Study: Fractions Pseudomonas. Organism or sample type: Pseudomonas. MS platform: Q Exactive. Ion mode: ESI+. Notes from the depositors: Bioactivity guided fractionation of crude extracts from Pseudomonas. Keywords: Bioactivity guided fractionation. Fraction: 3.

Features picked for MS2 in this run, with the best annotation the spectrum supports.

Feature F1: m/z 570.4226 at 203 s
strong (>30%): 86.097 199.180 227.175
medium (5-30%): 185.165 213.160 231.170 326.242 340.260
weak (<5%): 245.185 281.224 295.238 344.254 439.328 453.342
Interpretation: C29H56N5O6+; most likely C29H55N5O6 as [M+H]+. No structure assigned. Class: Carboxylic acids and derivatives. Confidence 0.98.
Peak assignments: 344.254: C17H34N3O4+ | 340.260: C18H34N3O3+ | 326.242: C17H32N3O3+ | 295.238: C17H31N2O2+ | 231.170: C11H23N2O3+ | 227.175: C12H23N2O2+ | 213.160: C11H21N2O2+ | 199.180: C11H23N2O+ | 185.165: C10H21N2O+ | 86.097: C5H12N+

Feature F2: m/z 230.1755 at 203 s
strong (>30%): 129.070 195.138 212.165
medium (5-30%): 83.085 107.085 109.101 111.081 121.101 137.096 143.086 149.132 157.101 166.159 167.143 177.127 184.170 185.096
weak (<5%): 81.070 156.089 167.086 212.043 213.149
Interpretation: Composition C12H24NO3+; not identified further. Confidence 1.00.
Peak assignments: 212.165: C12H22NO2+ loss of H2O | 195.138: C12H19O2+ loss of H2O + NH3 | 184.170: C11H22NO+ loss of CH2O2 | 177.127: C12H17O+ loss of 2 H2O + NH3 | 167.143: C11H19O+ loss of CH5NO2 | 166.159: C11H20N+ loss of CH2O2 + H2O | 149.132: C11H17+ loss of CH7NO3 | 137.096: C9H13O+ loss of C3H11NO2 | 121.101: C9H13+ loss of C3H11NO3 | 111.081: C7H11O+ loss of C5H13NO2 | 109.101: C8H13+ loss of C4H11NO3 | 107.085: C8H11+ loss of C4H13NO3 | 83.085: C6H11+ loss of C6H13NO3 | 81.070: C6H9+ loss of C6H15NO3

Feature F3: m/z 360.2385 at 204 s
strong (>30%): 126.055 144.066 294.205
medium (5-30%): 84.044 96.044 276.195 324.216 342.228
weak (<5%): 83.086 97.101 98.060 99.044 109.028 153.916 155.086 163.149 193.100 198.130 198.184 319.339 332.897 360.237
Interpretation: Composition C18H34NO6+; not identified further. Confidence 1.00.
Peak assignments: 360.237: C18H34NO6+ precursor | 342.228: C18H32NO5+ loss of H2O | 324.216: C18H30NO4+ loss of 2 H2O | 294.205: C17H28NO3+ loss of CH6O3 | 276.195: C17H26NO2+ loss of CH8O4 | 144.066: C6H10NO3+ | 126.055: C6H8NO2+ | 96.044: C5H6NO+ | 84.044: C4H6NO+

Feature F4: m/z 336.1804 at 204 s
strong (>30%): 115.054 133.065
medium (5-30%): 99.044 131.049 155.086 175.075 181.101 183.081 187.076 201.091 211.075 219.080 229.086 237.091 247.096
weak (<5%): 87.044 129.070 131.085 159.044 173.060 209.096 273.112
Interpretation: Composition C18H26NO5+; not identified further. Confidence 0.98.
Peak assignments: 247.096: C14H15O4+ loss of C4H11NO | 237.091: C16H13O2+ loss of C2H13NO3 | 219.080: C16H11O+ loss of C2H15NO4 | 209.096: C15H13O+ loss of C3H13NO4 | 201.091: C13H13O2+ loss of C5H13NO3 | 187.076: C12H11O2+ loss of C6H15NO3 | 183.081: C13H11O+ loss of C5H15NO4 | 181.101: C14H13+ loss of C4H13NO5 | 175.075: C11H11O2+ loss of C7H15NO3 | 173.060: C11H9O2+ loss of C7H17NO3 | 155.086: C12H11+ loss of C6H15NO5 | 133.065: C9H9O+ | 131.085: C10H11+ | 131.049: C9H7O+ | 129.070: C10H9+ | 115.054: C9H7+ | 99.044: C5H7O2+ | 87.044: C4H7O2+

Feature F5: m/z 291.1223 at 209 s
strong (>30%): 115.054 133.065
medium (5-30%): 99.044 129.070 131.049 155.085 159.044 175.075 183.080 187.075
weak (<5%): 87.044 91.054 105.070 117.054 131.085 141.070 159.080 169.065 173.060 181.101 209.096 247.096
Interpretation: Composition C16H19O5+; not identified further. Confidence 0.99.
Peak assignments: 187.075: C12H11O2+ loss of C4H8O3 | 183.080: C13H11O+ loss of C3H8O4 | 175.075: C11H11O2+ loss of C5H8O3 | 173.060: C11H9O2+ loss of C5H10O3 | 159.044: C10H7O2+ loss of C6H12O3 | 155.085: C12H11+ loss of C4H8O5 | 133.065: C9H9O+ loss of C7H10O4 | 131.049: C9H7O+ loss of C7H12O4 | 129.070: C10H9+ loss of C6H10O5 | 115.054: C9H7+ loss of C7H12O5 | 105.070: C8H9+ loss of C8H10O5 | 99.044: C5H7O2+ loss of C11H12O3

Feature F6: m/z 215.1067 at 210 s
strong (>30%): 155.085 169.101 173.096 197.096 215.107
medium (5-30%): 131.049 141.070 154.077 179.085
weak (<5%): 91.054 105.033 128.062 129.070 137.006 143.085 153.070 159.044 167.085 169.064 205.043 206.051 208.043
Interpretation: C14H15O2+; most likely C14H14O2 as [M+H]+. No structure assigned. Confidence 0.74.
Peak assignments: 215.107: C14H15O2+ precursor | 197.096: C14H13O+ loss of H2O | 179.085: C14H11+ loss of 2 H2O | 173.096: C12H13O+ loss of C2H2O | 169.101: C13H13+ loss of CH2O2 | 155.085: C12H11+ loss of C2H4O2 | 141.070: C11H9+ loss of C3H6O2 | 131.049: C9H7O+ loss of C5H8O | 129.070: C10H9+ loss of C4H6O2

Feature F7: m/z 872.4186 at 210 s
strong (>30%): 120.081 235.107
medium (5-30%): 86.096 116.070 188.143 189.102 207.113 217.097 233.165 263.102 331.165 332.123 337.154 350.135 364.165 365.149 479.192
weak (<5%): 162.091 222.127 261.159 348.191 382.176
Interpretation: C45H58N7O11+; most likely C45H57N7O11 as [M+H]+. No structure assigned. Confidence 0.99.
Peak assignments: 337.154: C20H21N2O3+ | 332.123: C16H18N3O5+ | 263.102: C13H15N2O4+ | 261.159: C15H21N2O2+ | 235.107: C12H15N2O3+ | 233.165: C14H21N2O+ | 222.127: C16H16N+ | 217.097: C12H13N2O2+ | 207.113: C11H15N2O2+ | 189.102: C11H13N2O+ | 188.143: C13H18N+ | 162.091: C10H12NO+ | 120.081: C8H10N+ | 116.070: C5H10NO2+ | 86.096: C5H12N+

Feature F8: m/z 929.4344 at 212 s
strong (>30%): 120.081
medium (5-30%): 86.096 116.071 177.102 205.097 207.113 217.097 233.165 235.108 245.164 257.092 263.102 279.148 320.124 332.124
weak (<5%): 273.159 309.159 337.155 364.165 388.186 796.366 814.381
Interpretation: C47H61N8O12+; most likely C47H60N8O12 as [M+H]+. No structure assigned. Class: Polypeptides. Confidence 0.99.
Peak assignments: 388.186: C20H26N3O5+ | 364.165: C21H22N3O3+ | 337.155: C20H21N2O3+ | 332.124: C16H18N3O5+ | 273.159: C16H21N2O2+ | 263.102: C13H15N2O4+ | 257.092: C14H13N2O3+ | 245.164: C15H21N2O+ | 235.108: C12H15N2O3+ | 233.165: C14H21N2O+ | 217.097: C12H13N2O2+ | 207.113: C11H15N2O2+ | 205.097: C11H13N2O2+ | 177.102: C10H13N2O+ | 120.081: C8H10N+ | 116.071: C5H10NO2+ | 86.096: C5H12N+

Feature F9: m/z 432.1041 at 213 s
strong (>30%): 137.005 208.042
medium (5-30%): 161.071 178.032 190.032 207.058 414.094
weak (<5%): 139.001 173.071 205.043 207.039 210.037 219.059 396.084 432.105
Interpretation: Composition C20H22N3O4S2+; not identified further. Confidence 0.99.
Peak assignments: 432.105: C20H22N3O4S2+ precursor | 414.094: C20H20N3O3S2+ loss of H2O | 208.042: C10H10NO2S+ | 207.058: C10H11N2OS+ | 190.032: C10H8NOS+ | 178.032: C9H8NOS+ | 161.071: C9H9N2O+ | 137.005: C7H5OS+

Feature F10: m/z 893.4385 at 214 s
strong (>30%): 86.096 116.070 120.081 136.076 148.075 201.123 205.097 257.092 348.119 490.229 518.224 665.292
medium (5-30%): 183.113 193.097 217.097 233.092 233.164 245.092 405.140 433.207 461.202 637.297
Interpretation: C44H61N8O12+; most likely C44H60N8O12 as [M+H]+. No structure assigned. Confidence 0.95.
Peak assignments: 257.092: C14H13N2O3+ | 245.092: C13H13N2O3+ | 233.164: C14H21N2O+ | 233.092: C12H13N2O3+ | 217.097: C12H13N2O2+ | 205.097: C11H13N2O2+ | 201.123: C9H17N2O3+ | 193.097: C10H13N2O2+ | 183.113: C9H15N2O2+ | 148.075: C9H10NO+ | 136.076: C8H10NO+ | 120.081: C8H10N+ | 116.070: C5H10NO2+ | 86.096: C5H12N+

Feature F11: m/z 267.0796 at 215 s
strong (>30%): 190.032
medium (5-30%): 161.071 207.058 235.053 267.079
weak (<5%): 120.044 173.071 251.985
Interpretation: C12H15N2O3S+; most likely C12H14N2O3S as [M+H]+. No structure assigned. Confidence 0.95.
Peak assignments: 267.079: C12H15N2O3S+ precursor | 235.053: C11H11N2O2S+ loss of CH4O | 207.058: C10H11N2OS+ loss of C2H4O2 | 190.032: C10H8NOS+ loss of C2H7NO2 | 161.071: C9H9N2O+ loss of C3H6O2S
Chance of each structure for C12H14N2O3S [M+H]+: Tioxidazole, CCCOc1ccc2nc(NC(=O)OC)sc2c1, p=13% | not listed, p=87%

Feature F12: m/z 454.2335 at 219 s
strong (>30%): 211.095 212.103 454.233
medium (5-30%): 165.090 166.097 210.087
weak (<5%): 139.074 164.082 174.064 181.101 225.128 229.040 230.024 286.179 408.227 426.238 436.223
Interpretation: Tentative composition C25H32N3O5+. Confidence 0.69.
Peak assignments: 454.233: C25H32N3O5+ precursor | 212.103: C9H14N3O3+ | 211.095: C9H13N3O3+• | 210.087: C9H12N3O3+ | 166.097: C8H12N3O+ | 165.090: C8H11N3O+•

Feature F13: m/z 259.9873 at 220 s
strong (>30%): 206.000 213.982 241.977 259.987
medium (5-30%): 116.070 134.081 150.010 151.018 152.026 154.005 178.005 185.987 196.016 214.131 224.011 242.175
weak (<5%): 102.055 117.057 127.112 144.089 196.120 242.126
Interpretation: C10H8Cl2NO3+; most likely C10H7Cl2NO3 as [M+H]+. No structure assigned. Confidence 0.95.
Peak assignments: 259.987: C10H8Cl2NO3+ precursor | 241.977: C10H6Cl2NO2+ loss of H2O | 224.011: C10H7ClNO3+ loss of HCl | 213.982: C9H6Cl2NO+ loss of CH2O2 | 206.000: C10H5ClNO2+ loss of H3ClO | 196.016: C9H7ClNO2+ loss of CHClO | 185.987: C8H6Cl2N+ loss of C2H2O3 | 178.005: C9H5ClNO+ loss of CH3ClO2 | 154.005: C7H5ClNO+ loss of C3H3ClO2 | 152.026: C8H7ClN+ loss of C2HClO3 | 150.010: C8H5ClN+ loss of C2H3ClO3

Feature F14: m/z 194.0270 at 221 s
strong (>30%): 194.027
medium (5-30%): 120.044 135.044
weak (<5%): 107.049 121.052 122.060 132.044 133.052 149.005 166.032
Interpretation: Composition C9H8NO2S+; not identified further. Confidence 1.00.
Peak assignments: 194.027: C9H8NO2S+ precursor | 166.032: C8H8NOS+ loss of CO | 135.044: C8H7O2+ loss of CHNS | 120.044: C7H6NO+ loss of C2H2OS

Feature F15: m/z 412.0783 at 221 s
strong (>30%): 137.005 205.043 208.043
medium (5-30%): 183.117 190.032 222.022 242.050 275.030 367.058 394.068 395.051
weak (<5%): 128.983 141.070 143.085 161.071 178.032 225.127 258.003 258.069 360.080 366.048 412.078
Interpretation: C20H18N3O3S2+; most likely C20H17N3O3S2 as [M+H]+. No structure assigned. Confidence 0.95.
Peak assignments: 412.078: C20H18N3O3S2+ precursor | 395.051: C20H15N2O3S2+ loss of NH3 | 394.068: C20H16N3O2S2+ loss of H2O | 367.058: C19H15N2O2S2+ loss of CH3NO | 275.030: C13H11N2OS2+ loss of C7H7NO2 | 222.022: C10H8NO3S+ loss of C10H10N2S | 208.043: C10H10NO2S+ | 205.043: C10H9N2OS+ | 190.032: C10H8NOS+ | 183.117: C14H15+ | 143.085: C11H11+ | 141.070: C11H9+ | 137.005: C7H5OS+

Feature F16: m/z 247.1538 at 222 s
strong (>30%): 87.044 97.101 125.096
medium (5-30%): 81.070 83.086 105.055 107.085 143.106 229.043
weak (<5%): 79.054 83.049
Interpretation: C12H23O5+; most likely C12H22O5 as [M+H]+. No structure assigned. Confidence 0.94.
Peak assignments: 143.106: C8H15O2+ loss of C4H8O3 | 125.096: C8H13O+ loss of C4H10O4 | 107.085: C8H11+ loss of C4H12O5 | 105.055: C4H9O3+ loss of C8H14O2 | 97.101: C7H13+ loss of C5H10O5 | 87.044: C4H7O2+ loss of C8H16O3 | 83.086: C6H11+ loss of C6H12O5 | 81.070: C6H9+ loss of C6H14O5
Chance of each structure for C12H22O5 [M+H]+: 3-(3-hydroxybutanoyloxy)octanoic acid, CCCCCC(CC(=O)O)OC(=O)CC(C)O, p=29% | CCCCCC(O)CC(=O)OCCCC(=O)O (in silico), p=4% | 3-(3-hydroxyoctanoyloxy)butanoic acid, CCCCCC(O)CC(=O)OC(C)CC(=O)O, p=3% | not listed, p=64%

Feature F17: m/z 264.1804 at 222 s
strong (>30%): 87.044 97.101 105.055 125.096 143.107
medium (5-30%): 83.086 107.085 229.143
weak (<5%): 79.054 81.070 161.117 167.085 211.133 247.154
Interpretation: C12H26NO5+; most likely C12H22O5 as [M+NH4]+. No structure assigned. Class: Hydroxy acids and derivatives. Confidence 1.00.
Peak assignments: 229.143: C12H21O4+ loss of H2O + NH3 | 143.107: C8H15O2+ loss of C4H11NO3 | 125.096: C8H13O+ loss of C4H13NO4 | 107.085: C8H11+ loss of C4H15NO5 | 105.055: C4H9O3+ loss of C8H17NO2 | 97.101: C7H13+ loss of C5H13NO5 | 87.044: C4H7O2+ loss of C8H19NO3 | 83.086: C6H11+ loss of C6H15NO5
Chance of each structure for C12H22O5 [M+NH4]+: CCCCCC(O)CC(=O)OCCCC(=O)O (in silico), p=8% | 3-(3-hydroxybutanoyloxy)octanoic acid, CCCCCC(CC(=O)O)OC(=O)CC(C)O, p=7% | 3-(3-hydroxyoctanoyloxy)butanoic acid, CCCCCC(O)CC(=O)OC(C)CC(=O)O, p=4% | not listed, p=81%

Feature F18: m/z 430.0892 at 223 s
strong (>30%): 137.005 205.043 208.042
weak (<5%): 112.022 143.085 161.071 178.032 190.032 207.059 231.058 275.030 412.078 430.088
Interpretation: C20H20N3O4S2+; most likely C20H19N3O4S2 as [M+H]+. No structure assigned. Confidence 0.91.
Peak assignments: 430.088: C20H20N3O4S2+ precursor | 208.042: C10H10NO2S+ | 205.043: C10H9N2OS+ | 137.005: C7H5OS+

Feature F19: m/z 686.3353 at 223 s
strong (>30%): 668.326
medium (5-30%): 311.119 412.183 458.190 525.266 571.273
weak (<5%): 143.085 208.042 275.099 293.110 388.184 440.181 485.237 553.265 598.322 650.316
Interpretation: C38H45FN5O6+ fits the precursor and fragments; [M+H]+ of C38H44FN5O6. Structure not assigned.
Peak assignments: 668.326: C38H43FN5O5+ loss of H2O | 412.183: C26H23FN3O+

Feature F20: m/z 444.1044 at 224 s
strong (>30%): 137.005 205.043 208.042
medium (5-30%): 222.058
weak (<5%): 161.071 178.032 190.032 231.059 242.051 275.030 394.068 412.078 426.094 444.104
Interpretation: C21H22N3O4S2+; most likely C21H21N3O4S2 as [M+H]+. No structure assigned. Confidence 0.98.
Peak assignments: 444.104: C21H22N3O4S2+ precursor | 222.058: C11H12NO2S+ | 208.042: C10H10NO2S+ | 205.043: C10H9N2OS+ | 190.032: C10H8NOS+ | 137.005: C7H5OS+

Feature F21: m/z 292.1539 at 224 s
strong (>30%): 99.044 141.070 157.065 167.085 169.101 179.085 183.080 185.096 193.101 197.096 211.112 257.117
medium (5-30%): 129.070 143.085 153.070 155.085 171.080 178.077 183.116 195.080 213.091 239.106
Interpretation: Composition C16H22NO4+; not identified further. Confidence 0.99.
Peak assignments: 257.117: C16H17O3+ loss of H2O + NH3 | 239.106: C16H15O2+ loss of 2 H2O + NH3 | 213.091: C14H13O2+ loss of C2H9NO2 | 211.112: C15H15O+ loss of CH7NO3 | 197.096: C14H13O+ loss of C2H9NO3 | 195.080: C14H11O+ loss of C2H11NO3 | 193.101: C15H13+ loss of CH9NO4 | 185.096: C13H13O+ loss of C3H9NO3 | 183.116: C14H15+ loss of C2H7NO4 | 183.080: C13H11O+ loss of C3H11NO3 | 179.085: C14H11+ loss of C2H11NO4 | 171.080: C12H11O+ loss of C4H11NO3 | 169.101: C13H13+ loss of C3H9NO4 | 167.085: C13H11+ loss of C3H11NO4 | 157.065: C11H9O+ loss of C5H13NO3 | 155.085: C12H11+ loss of C4H11NO4 | 153.070: C12H9+ loss of C4H13NO4 | 143.085: C11H11+ loss of C5H11NO4 | 141.070: C11H9+ loss of C5H13NO4 | 129.070: C10H9+ loss of C6H13NO4 | 99.044: C5H7O2+ loss of C11H15NO2

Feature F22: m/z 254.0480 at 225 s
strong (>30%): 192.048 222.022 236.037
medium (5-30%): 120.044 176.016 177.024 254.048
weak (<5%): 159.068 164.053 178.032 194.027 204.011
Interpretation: C11H12NO4S+; most likely C11H11NO4S as [M+H]+. No structure assigned. Confidence 0.95.
Peak assignments: 254.048: C11H12NO4S+ precursor | 236.037: C11H10NO3S+ loss of H2O | 222.022: C10H8NO3S+ loss of CH4O | 194.027: C9H8NO2S+ loss of C2H4O2 | 192.048: C10H10NOS+ loss of CH2O3 | 177.024: C9H7NOS+• | 176.016: C9H6NOS+ loss of C2H6O3 | 164.053: C9H10NS+ loss of C2H2O4 | 120.044: C7H6NO+ loss of C4H6O3S

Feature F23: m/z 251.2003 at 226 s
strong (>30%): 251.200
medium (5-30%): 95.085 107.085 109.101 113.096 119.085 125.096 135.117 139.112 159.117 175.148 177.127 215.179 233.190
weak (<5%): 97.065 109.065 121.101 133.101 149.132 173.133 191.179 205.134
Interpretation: C16H27O2+; most likely C16H26O2 as [M+H]+. No structure assigned. Confidence 0.76.
Peak assignments: 251.200: C16H27O2+ precursor | 233.190: C16H25O+ loss of H2O | 215.179: C16H23+ loss of 2 H2O | 191.179: C14H23+ loss of C2H4O2 | 177.127: C12H17O+ loss of C4H10O | 175.148: C13H19+ loss of C3H8O2 | 173.133: C13H17+ loss of C3H10O2 | 149.132: C11H17+ loss of C5H10O2 | 139.112: C9H15O+ loss of C7H12O | 135.117: C10H15+ loss of C6H12O2 | 133.101: C10H13+ loss of C6H14O2 | 125.096: C8H13O+ loss of C8H14O | 121.101: C9H13+ loss of C7H14O2 | 119.085: C9H11+ loss of C7H16O2 | 113.096: C7H13O+ loss of C9H14O | 109.101: C8H13+ loss of C8H14O2 | 109.065: C7H9O+ loss of C9H18O | 107.085: C8H11+ loss of C8H16O2 | 97.065: C6H9O+ loss of C10H18O | 95.085: C7H11+ loss of C9H16O2

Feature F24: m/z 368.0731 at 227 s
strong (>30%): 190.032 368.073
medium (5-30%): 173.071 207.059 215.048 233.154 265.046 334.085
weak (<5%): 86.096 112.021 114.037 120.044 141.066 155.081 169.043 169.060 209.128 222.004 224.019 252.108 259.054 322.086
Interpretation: C15H18N3O4S2+; most likely C15H17N3O4S2 as [M+H]+. No structure assigned. Class: Carboxylic acids and derivatives. Confidence 0.97.
Peak assignments: 368.073: C15H18N3O4S2+ precursor | 334.085: C15H16N3O4S+ loss of H2S | 265.046: C12H13N2OS2+ loss of C3H5NO3 | 215.048: C8H11N2O3S+ loss of C7H7NOS | 207.059: C10H11N2OS+ loss of C5H7NO3S | 190.032: C10H8NOS+ loss of C5H10N2O3S | 173.071: C10H9N2O+ loss of C5H9NO3S2 | 112.021: C5H6NS+
Chance of each structure for C15H17N3O4S2 [M+H]+: O=C(O)CNC(=O)C1CSC(C2CSC(c3ccccc3O)=N2)N1 (in silico), p=15% | not listed, p=85%

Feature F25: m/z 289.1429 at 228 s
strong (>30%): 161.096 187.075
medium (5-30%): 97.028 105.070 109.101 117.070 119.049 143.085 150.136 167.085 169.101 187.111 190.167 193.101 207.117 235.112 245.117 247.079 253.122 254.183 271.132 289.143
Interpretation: Composition C17H21O4+; not identified further. Confidence 0.98.
Peak assignments: 289.143: C17H21O4+ precursor | 271.132: C17H19O3+ loss of H2O | 253.122: C17H17O2+ loss of 2 H2O | 245.117: C15H17O3+ loss of C2H4O | 235.112: C17H15O+ loss of 3 H2O | 207.117: C16H15+ loss of CH6O4 | 193.101: C15H13+ loss of C2H8O4 | 187.111: C13H15O+ loss of C4H6O3 | 187.075: C12H11O2+ loss of C5H10O2 | 169.101: C13H13+ loss of C4H8O4 | 167.085: C13H11+ loss of C4H10O4 | 161.096: C11H13O+ loss of C6H8O3 | 143.085: C11H11+ loss of C6H10O4 | 119.049: C8H7O+ loss of C9H14O3 | 117.070: C9H9+ loss of C8H12O4 | 109.101: C8H13+ loss of C9H8O4 | 105.070: C8H9+ loss of C9H12O4 | 97.028: C5H5O2+ loss of C12H16O2
